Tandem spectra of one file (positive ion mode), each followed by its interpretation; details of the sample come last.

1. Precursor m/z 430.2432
81.0699 9 C6H9+
84.0807 8 C5H10N+
99.0439 9 C5H7O2+
102.0914 9 C5H12NO+
115.0389 11 C5H7O3+
123.1166 24 C9H15+
124.1194 2
159.0650 29 C7H11O4+
216.1229 100 C10H18NO4+
430.2455 18 C21H36NO8+ precursor
Composition C21H36NO8+; not identified further. Confidence 0.99. It comes off at 185 s.

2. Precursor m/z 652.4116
87.0441 15 C4H7O2+
89.0597 100 C4H9O2+
107.0704 2
131.0701 3 C6H11O3+
133.0858 54 C6H13O3+
177.1125 11 C8H17O4+
C28H58O15, [M+NH4]+: HO-PEG14-OH or an isomer (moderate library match). C(COCCOCCOCCOCCOCCOCCOCCOCCOCCO)OCCOCCOCCOCCO. It comes off at 186 s.

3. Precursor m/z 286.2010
60.0811 9 C3H10N+
85.0284 100 C4H5O2+
97.1012 4
144.1010 3
222.8992 3
227.1279 10 C12H19O4+
240.9099 7
286.2011 32 C15H28NO4+ precursor
Composition C15H28NO4+; not identified further. Likely class: Fatty Acyls. Confidence 1.00. It comes off at 203 s.

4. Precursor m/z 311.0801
68.0497 6
92.0494 6 C6H6N+
108.0442 41 C6H6NO+
155.0688 5
156.0112 69 C6H6NO2S+
156.0766 90 C6H10N3O2+
173.0580 4
218.0228 12 C6H8N3O4S+
245.1029 18 C12H13N4O2+
311.0800 100 C12H15N4O4S+ precursor
Neutral formula C12H14N4O4S ([M+H]+); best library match Sulfadimethoxine, SMILES COc1cc(NS(=O)(=O)c2ccc(N)cc2)nc(OC)n1. Ambiguous: Sulfadoxine (COc1ncnc(NS(=O)(=O)c2ccc(N)cc2)c1OC) fits too. It comes off at 218 s.

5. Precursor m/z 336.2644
69.0450 79 C3H5N2+
101.9973 4
114.8460 4
116.0402 4
319.2375 8 C19H31N2O2+
336.2629 100 C19H34N3O2+ precursor
Likely formula C19H33N3O2 ([M+H]+, ion C19H34N3O2+). Confidence 0.84. It comes off at 224 s.
Possible structures for C19H33N3O2 [M+H]+ (probability): C=C(C)C(=O)OCCN=C(NC1CCCCC1)NC1CCCCC1 (11%); none of these (89%)

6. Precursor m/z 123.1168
56.9652 11
67.0545 17 C5H7+
79.0180 24
79.0544 7 C6H7+
81.0699 100 C6H9+
88.0231 17
95.0855 11 C7H11+
100.0242 11
118.0351 7
123.1166 39 C9H15+ precursor
Composition C9H15+; not identified further. Confidence 1.00. It comes off at 224 s.

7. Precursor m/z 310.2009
60.0812 5 C3H10N+
85.0284 100 C4H5O2+
108.0442 7 C6H6NO+
121.1009 7 C9H13+
149.0959 3
155.0679 3
156.0114 18
156.0767 24
251.1290 4
310.2002 25 C17H28NO4+ precursor
acylcarnitine; CAR 10:3; C17H27NO4; [M+H]+. It comes off at 232 s.

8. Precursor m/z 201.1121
52.0584 3
55.0547 100 C4H7+
70.0647 4
83.0493 18 C5H7O+
101.0596 87 C5H9O2+
111.0439 78 C6H7O2+
129.0546 75 C6H9O3+
147.0650 32 C6H11O4+
183.1005 6 C10H15O3+
201.1115 16 C10H17O4+ precursor
Composition C10H17O4+; not identified further. Confidence 1.00. It comes off at 234 s.

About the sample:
Source: Homo sapiens
MS platform: Q Exactive
Study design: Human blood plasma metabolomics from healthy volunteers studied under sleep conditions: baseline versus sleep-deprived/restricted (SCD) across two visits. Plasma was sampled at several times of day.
Material: blood plasma
Extract: methanol-water (4:1)
Sampling clock time: 23:15
Clinical group: sleep deprivation
Method: C18 positive mode Q Exactive
Time: Visit1
Dataset: ONR Primary - Human-Plasma
